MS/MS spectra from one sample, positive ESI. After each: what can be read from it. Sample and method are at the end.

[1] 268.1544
peak_list = {55.0186: 1, 72.0815: 1, 95.0861: 2, 97.0289: (18, "C5H5O2+"), 138.1279: 3, 154.1227: (45, "C9H16NO+"), 166.1228: (100, "C10H16NO+"), 180.1379: 1, 204.1388: 1, 208.1330: 1, 222.1494: 1, 232.1328: (8, "C14H18NO2+ (loss of 2 H2O)"), 250.1439: (96, "C14H20NO3+ (loss of H2O)"), 268.1544: (28, "C14H22NO4+ (precursor)")}
What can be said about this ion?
C14H22NO4+; most likely C14H21NO4 as [M+H]+. No structure assigned. Observed at 170 s.

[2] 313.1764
peak_list = {70.0658: (6, "C4H8N+"), 81.0343: (6, "C5H5O+"), 84.0815: (11, "C5H10N+"), 86.0971: (6, "C5H12N+"), 98.0608: (5, "C5H8NO+"), 116.0709: (7, "C5H10NO2+"), 142.0500: (41, "C6H8NO3+"), 154.1228: (76, "C9H16NO+"), 166.1228: (48, "C10H16NO+"), 232.1335: (9, "C14H18NO2+ (loss of CH7NO3)"), 260.1287: (11, "C15H18NO3+ (loss of 2 H2O + NH3)"), 278.1389: (100, "C15H20NO4+ (loss of H2O + NH3)"), 295.1655: (37, "C15H23N2O4+ (loss of H2O)"), 296.1492: (22, "C15H22NO5+ (loss of NH3)")}
What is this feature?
Formula only (level 4): C15H24N2O5, [M+H]+. Observed at 150 s.

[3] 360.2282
peak_list = {70.0659: (14, "C4H8N+"), 89.0602: 5, 146.0964: 2, 166.0863: (20, "C9H12NO2+"), 175.1229: 4, 180.1020: (7, "C10H14NO2+"), 192.1023: (6, "C11H14NO2+"), 206.1177: (100, "C12H16NO2+"), 217.1336: (12, "C13H17N2O+"), 218.1176: (68, "C13H16NO2+"), 235.1442: (100, "C13H19N2O2+"), 291.1703: (8, "C16H23N2O3+ (loss of C4H7N)"), 343.2021: (4, "C20H27N2O3+ (loss of NH3)"), 360.2281: (30, "C20H30N3O3+ (precursor)")}
Identity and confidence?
Best ion formula, uncertain: C20H30N3O3+. Observed at 176 s.

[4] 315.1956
peak_list = {95.0862: (10, "C7H11+"), 137.0961: (15, "C9H13O+"), 155.0855: (13, "C12H11+"), 171.1172: (11, "C13H15+"), 209.1326: (12, "C16H17+"), 211.1482: (27, "C16H19+"), 223.1476: 13, 241.1949: (31, "C18H25+ (loss of C2H2O3)"), 251.1794: (48, "C19H23+ (loss of CH2O2 + H2O)"), 269.1555: 13, 269.1900: (100, "C19H25O+ (loss of CH2O2)"), 287.2006: (17, "C19H27O2+ (loss of CO)"), 297.1860: (26, "C20H25O2+ (loss of H2O)"), 315.1960: (76, "C20H27O3+ (precursor)")}
What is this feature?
The ion is C20H27O3+. Observed at 175 s.

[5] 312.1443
peak_list = {124.0760: (100, "C7H10NO+"), 126.0917: (9, "C7H12NO+"), 138.0914: (19, "C8H12NO+"), 166.0864: (35, "C9H12NO2+"), 166.1230: (7, "C10H16NO+"), 168.0657: (10, "C8H10NO3+"), 206.1176: (8, "C12H16NO2+"), 234.1118: 16, 248.0923: (26, "C13H14NO4+ (loss of C2H8O2)"), 248.1288: (8, "C14H18NO3+ (loss of CH2O2 + H2O)"), 276.0877: 9, 276.1234: (13, "C15H18NO4+ (loss of 2 H2O)"), 294.1333: (30, "C15H20NO5+ (loss of H2O)"), 312.1435: (18, "C15H22NO6+ (precursor)")}
Identity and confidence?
The ion is C15H22NO6+. Observed at 174 s.

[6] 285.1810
peak_list = {96.0449: (31, "C5H6NO+"), 97.0289: (9, "C5H5O2+"), 132.0656: (12, "C5H10NO3+"), 154.1228: (30, "C9H16NO+"), 166.1227: (24, "C10H16NO+"), 195.1502: 3, 219.1503: 4, 220.1336: (6, "C13H18NO2+ (loss of CH7NO2)"), 220.9890: 5, 249.1598: (18, "C14H21N2O2+ (loss of 2 H2O)"), 250.1438: (100, "C14H20NO3+ (loss of H2O + NH3)"), 267.1707: (9, "C14H23N2O3+ (loss of H2O)"), 268.1552: (6, "C14H22NO4+ (loss of NH3)"), 285.1811: (17, "C14H25N2O4+ (precursor)")}
Identity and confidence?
C14H25N2O4+; most likely C14H24N2O4 as [M+H]+. No structure assigned. Observed at 148 s.

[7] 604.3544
peak_list = {69.0342: (10, "C4H5O+"), 83.0499: (6, "C5H7O+"), 87.0446: (40, "C4H7O2+"), 89.0603: (100, "C4H9O2+"), 95.0492: (5, "C6H7O+"), 99.0445: (31, "C5H7O2+"), 111.0444: (16, "C6H7O2+"), 125.0599: (8, "C7H9O2+"), 131.0701: (6, "C6H11O3+"), 133.0861: (57, "C6H13O3+"), 155.0701: (20, "C8H11O3+"), 173.0807: (7, "C8H13O4+"), 177.1124: (12, "C8H17O4+"), 587.3278: (5, "C26H51O14+ (loss of NH3)")}
What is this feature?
C26H54NO14+; most likely C26H50O14 as [M+NH4]+. No structure assigned. Observed at 162 s.

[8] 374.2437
peak_list = {56.0503: (12, "C3H6N+"), 82.0658: (6, "C5H8N+"), 84.0814: (7, "C5H10N+"), 136.1124: (5, "C9H14N+"), 162.1278: 2, 180.1022: (5, "C10H14NO2+"), 188.1435: (5, "C13H18N+"), 194.1178: (20, "C11H16NO2+"), 206.1177: (31, "C12H16NO2+"), 220.1334: (17, "C13H18NO2+"), 232.1334: (66, "C14H18NO2+"), 249.1599: (100, "C14H21N2O2+"), 357.2174: (9, "C21H29N2O3+ (loss of NH3)"), 374.2442: (26, "C21H32N3O3+ (precursor)")}
Identity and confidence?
C21H32N3O3+; most likely C21H31N3O3 as [M+H]+. No structure assigned. Observed at 181 s.

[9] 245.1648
peak_list = {83.0863: (5, "C6H11+"), 86.0971: (4, "C5H12N+"), 120.0811: (17, "C8H10N+"), 121.0889: (71, "C8H11N+•"), 122.0968: (19, "C8H12N+"), 124.0760: (4, "C7H10NO+"), 126.0917: (5, "C7H12NO+"), 127.0954: 4, 195.1213: 8, 200.1437: (11, "C14H18N+ (loss of CH3NO)"), 202.1605: (4, "C14H20N+ (loss of HNCO)"), 217.1700: (22, "C14H21N2+ (loss of CO)"), 228.1384: (4, "C15H18NO+ (loss of NH3)"), 245.1652: (100, "C15H21N2O+ (precursor)")}
Annotation?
Best ion formula, uncertain: C15H21N2O+. Observed at 183 s.

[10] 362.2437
peak_list = {70.0659: (29, "C4H8N+"), 83.0861: 3, 126.0915: (6, "C7H12NO+"), 160.1122: (13, "C11H14N+"), 168.1019: (6, "C9H14NO2+"), 194.1177: (4, "C11H16NO2+"), 202.1228: (4, "C13H16NO+"), 206.1176: (5, "C12H16NO2+"), 220.1333: (100, "C13H18NO2+"), 237.1598: (8, "C13H21N2O2+"), 285.1960: (9, "C18H25N2O+ (loss of C2H7NO2)"), 293.1859: (8, "C16H25N2O3+ (loss of C4H7N)"), 345.2173: (25, "C20H29N2O3+ (loss of NH3)"), 362.2439: (28, "C20H32N3O3+ (precursor)")}
Identity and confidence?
Formula C20H31N3O3 ([M+H]+), rings plus double bonds: 7. No structure assigned. Observed at 181 s.

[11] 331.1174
peak_list = {70.0659: 3, 83.0866: 4, 84.0817: 6, 123.0445: (15, "C7H7O2+"), 126.0922: 5, 149.0598: (100, "C9H9O2+"), 161.0601: (6, "C10H9O2+"), 165.0547: (12, "C9H9O3+"), 166.1236: 3, 277.0893: 3, 295.0969: (14, "C18H15O4+ (loss of 2 H2O)"), 309.0548: 3, 313.1080: (16, "C18H17O5+ (loss of H2O)"), 331.1203: (6, "C18H19O6+ (precursor)")}
What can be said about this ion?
C18H19O6+; most likely C18H18O6 as [M+H]+. No structure assigned. Observed at 167 s.
Possible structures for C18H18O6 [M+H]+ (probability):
  3,4-bis[(3,4-dihydroxyphenyl)methyl]oxolan-2-one, O=C1OCC(Cc2ccc(O)c(O)c2)C1Cc1ccc(O)c(O)c1: 0.13
  O=C1OCC(Cc2cc(O)cc(O)c2)C1Cc1cc(O)cc(O)c1 (in silico): 0.06
  not listed: 0.81

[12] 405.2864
peak_list = {84.0815: (7, "C5H10N+"), 86.0971: (14, "C5H12N+"), 108.0811: (6, "C7H10N+"), 113.1079: (9, "C6H13N2+"), 126.0919: (4, "C7H12NO+"), 150.0917: (4, "C9H12NO+"), 168.1020: (19, "C9H14NO2+"), 180.1021: (23, "C10H14NO2+"), 195.1127: (10, "C10H15N2O2+"), 263.1748: 5, 280.2021: (7, "C15H26N3O2+"), 303.1711: (4, "C17H23N2O3+"), 388.2604: (9, "C22H34N3O3+ (loss of NH3)"), 405.2864: (100, "C22H37N4O3+ (precursor)")}
Identity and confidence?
Best ion formula, uncertain: C22H37N4O3+. Observed at 149 s.

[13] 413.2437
peak_list = {70.0658: (16, "C4H8N+"), 72.0815: (15, "C4H10N+"), 80.0252: 5, 84.0814: (15, "C5H10N+"), 86.0969: (23, "C5H12N+"), 107.0495: (34, "C7H7O+"), 122.0968: (17, "C8H12N+"), 164.1075: (15, "C10H14NO+"), 182.1177: (100, "C10H16NO2+"), 247.1807: (22, "C15H23N2O+"), 289.1919: (8, "C17H25N2O2+"), 307.2014: (80, "C17H27N2O3+"), 307.2922: 7, 333.3747: 7}
Best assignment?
Best ion formula, uncertain: C24H33N2O4+. Observed at 161 s.

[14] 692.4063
peak_list = {69.0343: (11, "C4H5O+"), 73.0291: (4, "C3H5O2+"), 83.0499: (8, "C5H7O+"), 87.0447: (33, "C4H7O2+"), 89.0603: (100, "C4H9O2+"), 99.0445: (27, "C5H7O2+"), 111.0444: (15, "C6H7O2+"), 125.0600: (5, "C7H9O2+"), 129.0544: 3, 131.0704: (7, "C6H11O3+"), 133.0861: (51, "C6H13O3+"), 155.0703: (16, "C8H11O3+"), 173.0806: (6, "C8H13O4+"), 177.1122: (11, "C8H17O4+")}
Which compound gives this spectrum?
C30H62NO16+; most likely C30H58O16 as [M+NH4]+. No structure assigned. Observed at 170 s.

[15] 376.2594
peak_list = {83.0862: 4, 84.0814: (9, "C5H10N+"), 108.0810: 3, 126.0915: (7, "C7H12NO+"), 168.1020: (22, "C9H14NO2+"), 174.1278: (15, "C12H16N+"), 216.1384: (6, "C14H18NO+"), 234.1490: (100, "C14H20NO2+"), 251.1759: (9, "C14H23N2O2+"), 275.1758: 3, 293.1857: (8, "C16H25N2O3+ (loss of C5H9N)"), 299.2115: 4, 359.2329: (32, "C21H31N2O3+ (loss of NH3)"), 376.2597: (33, "C21H34N3O3+ (precursor)")}
Annotation?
C21H34N3O3+; most likely C21H33N3O3 as [M+H]+. No structure assigned. Observed at 185 s.

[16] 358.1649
peak_list = {70.0658: (34, "C4H8N+"), 72.0813: (14, "C4H10N+"), 84.0449: (12, "C4H6NO+"), 84.0813: (41, "C5H10N+"), 86.0971: (44, "C5H12N+"), 107.0496: (24, "C7H7O+"), 126.0915: (31, "C7H12NO+"), 129.1022: 16, 150.0923: (30, "C9H12NO+"), 175.0755: (11, "C11H11O2+"), 204.1021: (23, "C12H14NO2+"), 222.1127: (100, "C12H16NO3+"), 340.1546: (17, "C20H22NO4+ (loss of H2O)"), 358.1620: (40, "C20H24NO5+ (precursor)")}
Best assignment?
The ion is C20H24NO5+. Observed at 152 s.

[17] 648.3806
peak_list = {69.0342: (11, "C4H5O+"), 73.0291: (5, "C3H5O2+"), 83.0499: (7, "C5H7O+"), 87.0446: (30, "C4H7O2+"), 89.0603: (100, "C4H9O2+"), 99.0445: (30, "C5H7O2+"), 111.0445: (15, "C6H7O2+"), 125.0600: (9, "C7H9O2+"), 131.0704: (4, "C6H11O3+"), 133.0861: (56, "C6H13O3+"), 155.0704: (17, "C8H11O3+"), 173.0811: (7, "C8H13O4+"), 177.1118: (10, "C8H17O4+"), 199.0969: (4, "C10H15O4+")}
Which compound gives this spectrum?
C28H58NO15+; most likely C28H54O15 as [M+NH4]+. No structure assigned. Observed at 166 s.
Possible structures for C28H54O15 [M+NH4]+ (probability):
  OCCOCCOCCOCCOCCOCCOC1COC2C(OCCOCCOCCOCCOCCO)COC12 (in silico): 0.14
  not listed: 0.86

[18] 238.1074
peak_list = {57.0343: (6, "C3H5O+"), 66.9604: 2, 84.0816: 4, 122.0602: (25, "C7H8NO+"), 164.0706: (100, "C9H10NO2+ (loss of C3H6O2)"), 178.0871: (5, "C10H12NO2+ (loss of C2H4O2)"), 182.0814: (47, "C9H12NO3+ (loss of C3H4O)"), 220.0971: 4, 238.1080: (4, "C12H16NO4+ (precursor)")}
Identity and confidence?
C12H16NO4+; most likely C12H15NO4 as [M+H]+. No structure assigned. Observed at 159 s.
Possible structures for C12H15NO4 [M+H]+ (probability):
  CCC(=O)Nc1cc(CCC(=O)O)ccc1O (in silico): 0.11
  not listed: 0.89

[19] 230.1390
peak_list = {55.0551: (5, "C4H7+"), 83.0861: (17, "C6H11+"), 97.1018: (5, "C7H13+"), 98.0607: (10, "C5H8NO+"), 124.1124: (6, "C8H14N+"), 126.0915: (42, "C7H12NO+"), 138.1277: (10, "C9H16N+ (loss of C2H4O4)"), 152.0703: (4, "C8H10NO2+ (loss of C3H10O2)"), 152.1068: (9, "C9H14NO+ (loss of C2H6O3)"), 166.1228: (19, "C10H16NO+ (loss of CH2O2 + H2O)"), 170.0810: (6, "C8H12NO3+ (loss of C3H8O)"), 194.1178: (100, "C11H16NO2+ (loss of 2 H2O)"), 212.1284: (38, "C11H18NO3+ (loss of H2O)"), 230.1402: (23, "C11H20NO4+ (precursor)")}
Annotation?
C11H20NO4+; most likely C11H19NO4 as [M+H]+. No structure assigned. Observed at 156 s.

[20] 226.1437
peak_list = {55.0551: (7, "C4H7+"), 69.0706: 3, 83.0861: 3, 84.0815: 2, 97.1017: (7, "C7H13+"), 98.0605: (8, "C5H8NO+"), 124.0762: (5, "C7H10NO+"), 124.1123: (11, "C8H14N+"), 126.0917: (4, "C7H12NO+"), 138.1279: (17, "C9H16N+ (loss of C3H4O3)"), 152.1071: (12, "C9H14NO+ (loss of C3H6O2)"), 166.1228: (25, "C10H16NO+ (loss of C2H4O2)"), 194.1178: (100, "C11H16NO2+ (loss of CH4O)"), 226.1440: (5, "C12H20NO3+ (precursor)")}
Identity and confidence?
C12H20NO3+; most likely C12H19NO3 as [M+H]+. No structure assigned. Observed at 154 s.

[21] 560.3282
peak_list = {69.0343: (12, "C4H5O+"), 73.0291: (6, "C3H5O2+"), 83.0499: (8, "C5H7O+"), 87.0447: (38, "C4H7O2+"), 89.0603: (100, "C4H9O2+"), 99.0446: (34, "C5H7O2+"), 111.0445: (24, "C6H7O2+"), 125.0600: (10, "C7H9O2+"), 131.0704: (7, "C6H11O3+"), 133.0861: (55, "C6H13O3+"), 155.0704: (22, "C8H11O3+"), 177.1122: (13, "C8H17O4+"), 305.1592: (6, "C14H25O7+"), 543.3018: (11, "C24H47O13+ (loss of NH3)")}
Best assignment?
C24H50NO13+; most likely C24H46O13 as [M+NH4]+. No structure assigned. Observed at 158 s.

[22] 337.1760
peak_list = {86.0970: (21, "C5H12N+"), 94.0658: (18, "C6H8N+"), 124.0760: (36, "C7H10NO+"), 126.0916: (30, "C7H12NO+"), 136.0758: (17, "C8H10NO+"), 148.0758: (46, "C9H10NO+"), 154.0864: (17, "C8H12NO2+"), 164.0706: (45, "C9H10NO2+"), 166.0863: (100, "C9H12NO2+"), 182.0812: (38, "C9H12NO3+"), 194.0813: (29, "C10H12NO3+"), 231.1487: 17, 273.1595: (29, "C16H21N2O2+ (loss of CH2O2 + H2O)"), 337.1719: 20}
Annotation?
Formula only (level 4): C17H24N2O5, [M+H]+. Observed at 174 s.

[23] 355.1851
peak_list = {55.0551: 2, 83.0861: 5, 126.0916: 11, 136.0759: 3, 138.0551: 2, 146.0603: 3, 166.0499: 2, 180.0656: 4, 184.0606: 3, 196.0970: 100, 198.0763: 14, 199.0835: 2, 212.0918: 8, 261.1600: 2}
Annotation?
No confident match or formula. Observed at 172 s.

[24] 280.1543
peak_list = {55.0187: 3, 67.0551: 3, 84.0816: (4, "C5H10N+"), 97.0289: (21, "C5H5O2+"), 109.0290: (6, "C6H5O2+"), 132.0478: 11, 137.0961: 3, 138.1283: (5, "C9H16N+"), 147.0588: 7, 154.1228: (9, "C9H16NO+"), 166.1229: (100, "C10H16NO+"), 250.1435: (10, "C14H20NO3+ (loss of CH2O)"), 262.1440: (68, "C15H20NO3+ (loss of H2O)"), 280.1544: (40, "C15H22NO4+ (precursor)")}
What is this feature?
The ion is C15H22NO4+. Observed at 159 s.

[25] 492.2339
peak_list = {70.0659: (6, "C4H8N+"), 72.0814: (7, "C4H10N+"), 83.0862: (8, "C6H11+"), 86.0971: (10, "C5H12N+"), 120.0813: (7, "C8H10N+"), 126.0919: (13, "C7H12NO+"), 263.1392: (6, "C14H19N2O3+"), 289.1182: (27, "C15H17N2O4+"), 305.1482: 6, 307.1292: (55, "C15H19N2O5+"), 331.1293: (6, "C17H19N2O5+"), 349.1393: (23, "C17H21N2O6+"), 474.2229: (48, "C24H32N3O7+ (loss of H2O)"), 492.2349: (100, "C24H34N3O8+ (precursor)")}
Annotation?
Formula only (level 4): C24H33N3O8, [M+H]+. Observed at 167 s.

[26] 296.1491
peak_list = {55.0186: 3, 55.0550: (11, "C4H7+"), 83.0862: (41, "C6H11+"), 126.0916: (100, "C7H12NO+"), 138.0554: 2, 166.1227: (7, "C10H16NO+"), 194.1182: (8, "C11H16NO2+"), 196.1336: (6, "C11H18NO2+"), 208.1332: (9, "C12H18NO2+ (loss of C3H4O3)"), 224.1283: (7, "C12H18NO3+ (loss of C3H4O2)"), 236.1283: (43, "C13H18NO3+ (loss of C2H4O2)"), 250.1440: (16, "C14H20NO3+ (loss of CH2O2)"), 278.1387: (22, "C15H20NO4+ (loss of H2O)"), 296.1493: (22, "C15H22NO5+ (precursor)")}
Annotation?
The ion is C15H22NO5+. Observed at 181 s.

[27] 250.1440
peak_list = {83.0865: (4, "C6H11+"), 84.0812: 4, 97.0289: (23, "C5H5O2+"), 125.0716: 4, 126.0919: (4, "C7H12NO+"), 138.1275: (4, "C9H16N+"), 143.0015: 3, 154.1228: (47, "C9H16NO+ (loss of C5H4O2)"), 166.1228: (100, "C10H16NO+ (loss of C4H4O2)"), 172.8720: 2, 204.1013: 3, 232.1333: (5, "C14H18NO2+ (loss of H2O)"), 233.1659: 4, 250.1434: (30, "C14H20NO3+ (precursor)")}
Annotation?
The ion is C14H20NO3+. Observed at 161 s.

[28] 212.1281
peak_list = {55.0551: (28, "C4H7+"), 69.0707: 2, 83.0862: (71, "C6H11+"), 97.1017: (7, "C7H13+"), 98.0605: (7, "C5H8NO+"), 124.1124: (8, "C8H14N+ (loss of C3H4O3)"), 125.0601: 2, 125.0963: 3, 126.0916: (100, "C7H12NO+ (loss of C4H6O2)"), 138.1279: (12, "C9H16N+ (loss of C2H2O3)"), 152.1070: (8, "C9H14NO+ (loss of C2H4O2)"), 166.1228: (21, "C10H16NO+ (loss of CH2O2)"), 194.1178: (44, "C11H16NO2+ (loss of H2O)"), 212.1283: (52, "C11H18NO3+ (precursor)")}
Which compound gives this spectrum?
The ion is C11H18NO3+. Observed at 182 s.

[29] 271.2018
peak_list = {55.0551: (6, "C4H7+"), 72.0815: (100, "C4H10N+"), 83.0498: (10, "C5H7O+"), 84.0813: (4, "C5H10N+"), 92.0502: 2, 108.0449: (6, "C6H6NO+"), 109.1017: 2, 137.0963: 3, 154.1227: (47, "C9H16NO+"), 156.0114: 16, 172.1332: (50, "C9H18NO2+ (loss of C5H9NO)"), 236.1647: (20, "C14H22NO2+ (loss of H2O + NH3)"), 253.1911: (19, "C14H25N2O2+ (loss of H2O)"), 271.2017: (38, "C14H27N2O3+ (precursor)")}
Best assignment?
C14H27N2O3+; most likely C14H26N2O3 as [M+H]+. No structure assigned. Observed at 164 s.
Possible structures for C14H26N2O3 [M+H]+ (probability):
  CC(C)C(N)C(=O)NCC1(CC(=O)O)CCCCC1: 0.30
  not listed: 0.70

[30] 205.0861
peak_list = {91.0547: (7, "C7H7+"), 128.0708: 37, 129.0700: (10, "C10H9+ (loss of C2H4O3)"), 131.0856: (14, "C10H11+ (loss of C2H2O3)"), 141.0698: (11, "C11H9+ (loss of CH2O2 + H2O)"), 147.0803: (8, "C10H11O+ (loss of C2H2O2)"), 149.0747: 10, 159.0805: (18, "C11H11O+ (loss of CH2O2)"), 164.0404: 18, 169.0648: (9, "C12H9O+ (loss of 2 H2O)"), 175.0755: (100, "C11H11O2+ (loss of CH2O)"), 177.0910: (8, "C11H13O2+ (loss of CO)"), 187.0755: (32, "C12H11O2+ (loss of H2O)"), 205.0859: (67, "C12H13O3+ (precursor)")}
Identity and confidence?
The ion is C12H13O3+. Observed at 164 s.

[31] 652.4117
peak_list = {73.0654: (2, "C4H9O+"), 87.0447: (14, "C4H7O2+"), 89.0603: (100, "C4H9O2+"), 107.0704: 1, 117.0913: (2, "C6H13O2+"), 131.0706: (3, "C6H11O3+"), 133.0861: (57, "C6H13O3+"), 175.0966: (2, "C8H15O4+"), 177.1124: (13, "C8H17O4+"), 221.1385: (3, "C10H21O5+")}
Best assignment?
C28H58O15, [M+NH4]+: HO-PEG14-OH or an isomer (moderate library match). OCCOCCOCCOCCOCCOCCOCCOCCOCCOCCOCCOCCOCCOCCO. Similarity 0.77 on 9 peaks. Observed at 172 s.

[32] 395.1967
peak_list = {120.0811: (5, "C8H10N+"), 124.0761: (5, "C7H10NO+"), 212.1072: (4, "C14H14NO+"), 226.1227: (5, "C15H16NO+"), 271.1205: (100, "C16H17NO3+•"), 272.1282: (23, "C16H18NO3+"), 395.1966: (24, "C23H27N2O4+ (precursor)")}
Identity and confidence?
Best ion formula, uncertain: C23H27N2O4+. Observed at 172 s.

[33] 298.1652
peak_list = {55.0186: 2, 81.0343: 1, 97.0289: (6, "C5H5O2+"), 109.0287: (5, "C6H5O2+"), 137.0961: 3, 138.1277: 2, 154.1227: (18, "C9H16NO+"), 166.1228: (78, "C10H16NO+"), 178.1227: 2, 234.1493: 3, 250.1438: (23, "C14H20NO3+ (loss of CH4O2)"), 262.1438: (100, "C15H20NO3+ (loss of 2 H2O)"), 280.1544: (33, "C15H22NO4+ (loss of H2O)"), 298.1652: (28, "C15H24NO5+ (precursor)")}
Best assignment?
The ion is C15H24NO5+. Observed at 157 s.

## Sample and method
Species: Homo sapiens
Acquired on: Q Exactive
Sample: method: C18 reverse phase, ESI positive, Q Exactive; time: visit T2; treatment: anti-inflammatory diet; extract: methanol-water (1:1); material: feces; clinical group: rheumatoid arthritis
Dataset: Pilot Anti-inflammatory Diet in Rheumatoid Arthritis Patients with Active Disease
Keywords: rheumatoid arthritis, diet
